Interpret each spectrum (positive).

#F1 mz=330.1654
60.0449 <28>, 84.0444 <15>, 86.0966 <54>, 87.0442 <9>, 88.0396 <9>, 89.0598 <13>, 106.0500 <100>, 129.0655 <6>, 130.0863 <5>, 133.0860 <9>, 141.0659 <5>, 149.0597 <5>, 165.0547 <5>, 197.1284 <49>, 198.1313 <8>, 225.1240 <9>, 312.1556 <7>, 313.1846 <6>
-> Ion formula C14H24N3O6+; adduct and structure open. Confidence 1.00. Retention time: 1.5 min.
Structure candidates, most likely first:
  0.12 Glu-Leu-Ser, CC(C)CC(NC(=O)C(N)CCC(=O)O)C(=O)NC(CO)C(=O)O as [M+H-H2O]+
  0.07 CC(C)CC(NC(=O)C1CCC(=O)N1)C(=O)NC(CO)C(=O)O as [M+H]+ (in silico)
  0.04 Glu-Ile-Ser, CCC(C)C(NC(=O)C(N)CCC(=O)O)C(=O)NC(CO)C(=O)O as [M+H-H2O]+
  0.77 none of these
Fragment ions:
  60.0449 C2H6NO+
  84.0444 C4H6NO+
  86.0966 C5H12N+
  87.0442 C4H7O2+
  88.0396 C3H6NO2+
  89.0598 C4H9O2+
  106.0500 C3H8NO3+
  129.0655 C5H9N2O2+
  130.0863 C6H12NO2+
  133.0860 C6H13O3+
  141.0659 C6H9N2O2+
  149.0597 C9H9O2+
  165.0547 C9H9O3+
  197.1284 C10H17N2O2+
  225.1240 C11H17N2O3+
  312.1556 C14H22N3O5+

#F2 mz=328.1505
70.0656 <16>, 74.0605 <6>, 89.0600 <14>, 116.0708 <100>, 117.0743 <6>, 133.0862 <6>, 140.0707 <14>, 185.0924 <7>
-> Ion C14H22N3O6+, likely [M+H]+ of C14H21N3O6; structure open. Confidence 0.92. Retention time: 0.9 min.
Fragment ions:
  70.0656 C4H8N+
  74.0605 C3H8NO+
  89.0600 C4H9O2+
  116.0708 C5H10NO2+
  133.0862 C6H13O3+
  140.0707 C7H10NO2+
  185.0924 C8H13N2O3+

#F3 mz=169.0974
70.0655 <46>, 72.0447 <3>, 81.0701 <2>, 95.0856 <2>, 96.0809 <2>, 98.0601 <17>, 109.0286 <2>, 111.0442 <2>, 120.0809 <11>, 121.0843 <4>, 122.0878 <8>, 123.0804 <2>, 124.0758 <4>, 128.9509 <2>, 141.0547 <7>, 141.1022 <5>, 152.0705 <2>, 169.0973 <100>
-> Ion C8H13N2O2+, likely [M+H]+ of C8H12N2O2; structure open. Likely class: Carboxylic acids and derivatives. Confidence 0.93. Retention time: 0.6 min.
Structure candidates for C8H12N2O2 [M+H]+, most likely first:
  0.48 Cyclo(-Ala-Pro), CC1N=C(O)C2CCCN2C1=O
  0.52 none of these
Fragment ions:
  70.0655 C4H8N+
  72.0447 C3H6NO+
  81.0701 C6H9+
  95.0856 C7H11+
  96.0809 C6H10N+
  98.0601 C5H8NO+
  109.0286 C6H5O2+
  111.0442 C6H7O2+
  124.0758 C7H10NO+
  141.1022 C7H13N2O+
  152.0705 C8H10NO2+
  169.0973 C8H13N2O2+ (precursor)

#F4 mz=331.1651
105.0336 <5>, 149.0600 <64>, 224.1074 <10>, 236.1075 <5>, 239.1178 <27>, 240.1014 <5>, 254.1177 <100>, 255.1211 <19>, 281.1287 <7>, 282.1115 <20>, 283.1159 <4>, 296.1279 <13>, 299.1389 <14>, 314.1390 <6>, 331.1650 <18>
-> Ion formula C18H23N2O4+; adduct and structure open. Confidence 0.97. Retention time: 1.8 min.
Fragment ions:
  105.0336 C7H5O+
  149.0600 C9H9O2+
  224.1074 C15H14NO+
  236.1075 C16H14NO+
  239.1178 C15H15N2O+
  240.1014 C15H14NO2+
  254.1177 C16H16NO2+
  281.1287 C17H17N2O2+
  282.1115 C17H16NO3+
  296.1279 C18H18NO3+
  299.1389 C17H19N2O3+
  314.1390 C18H20NO4+
  331.1650 C18H23N2O4+ (precursor)

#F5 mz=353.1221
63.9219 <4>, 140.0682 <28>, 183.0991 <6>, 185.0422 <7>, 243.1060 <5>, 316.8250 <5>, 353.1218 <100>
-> Not annotated. Retention time: 1.1 min.

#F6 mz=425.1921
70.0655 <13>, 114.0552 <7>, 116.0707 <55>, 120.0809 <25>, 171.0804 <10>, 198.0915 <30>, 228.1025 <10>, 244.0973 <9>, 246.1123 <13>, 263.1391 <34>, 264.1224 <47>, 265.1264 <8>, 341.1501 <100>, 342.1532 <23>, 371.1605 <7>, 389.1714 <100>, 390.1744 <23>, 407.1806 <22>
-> Ion C20H29N2O8+, likely [M+H]+ of C20H28N2O8; structure open. Confidence 0.94. Retention time: 1.8 min.
Structure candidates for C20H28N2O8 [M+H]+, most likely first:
  0.13 O=C(CNC(Cc1ccccc1)C(=O)N1CCCC1C(=O)O)C(O)C(O)C(O)CO (in silico)
  0.04 O=C(O)C1CCCN1C(=O)C(Cc1ccccc1)NCC1(O)OC(CO)C(O)C1O (in silico)
  0.83 none of these
Fragment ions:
  70.0655 C4H8N+
  114.0552 C5H8NO2+
  116.0707 C5H10NO2+
  120.0809 C8H10N+
  171.0804 C12H11O+
  198.0915 C13H12NO+
  228.1025 C14H14NO2+
  244.0973 C14H14NO3+
  246.1123 C14H16NO3+
  263.1391 C14H19N2O3+
  264.1224 C14H18NO4+
  341.1501 C19H21N2O4+
  371.1605 C20H23N2O5+
  389.1714 C20H25N2O6+
  407.1806 C20H27N2O7+

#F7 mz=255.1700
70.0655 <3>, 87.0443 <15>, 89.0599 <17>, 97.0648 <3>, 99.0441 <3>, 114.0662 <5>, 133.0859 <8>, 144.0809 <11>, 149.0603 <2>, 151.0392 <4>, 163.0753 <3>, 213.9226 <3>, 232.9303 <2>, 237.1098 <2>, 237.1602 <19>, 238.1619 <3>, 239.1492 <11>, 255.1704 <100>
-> Best ion formula, uncertain: C13H23N2O3+. Confidence 0.55. Retention time: 1.5 min.
Fragment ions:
  70.0655 C4H8N+
  87.0443 C4H7O2+
  97.0648 C6H9O+
  99.0441 C5H7O2+
  144.0809 C10H10N+
  163.0753 C10H11O2+
  237.1602 C13H21N2O2+
  255.1704 C13H23N2O3+ (precursor)

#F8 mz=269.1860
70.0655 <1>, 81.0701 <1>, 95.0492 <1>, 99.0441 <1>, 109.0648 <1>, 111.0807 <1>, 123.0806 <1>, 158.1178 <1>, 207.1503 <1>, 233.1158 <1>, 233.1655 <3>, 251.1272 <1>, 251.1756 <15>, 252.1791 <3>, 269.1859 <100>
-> Ion C14H25N2O3+, likely [M+H]+ of C14H24N2O3; structure open. Confidence 0.95. Retention time: 1.8 min.
Fragment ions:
  70.0655 C4H8N+
  81.0701 C6H9+
  95.0492 C6H7O+
  99.0441 C5H7O2+
  109.0648 C7H9O+
  111.0807 C7H11O+
  123.0806 C8H11O+
  158.1178 C8H16NO2+
  207.1503 C12H19N2O+
  233.1655 C14H21N2O+
  251.1756 C14H23N2O2+
  269.1859 C14H25N2O3+ (precursor)

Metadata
Sample origin: Homo sapiens
Instrument: Q Exactive
Run details: time: day 6; extract: ethanol-water (9:1); material: feces; method: C18 reverse phase, positive ESI, Q Exactive
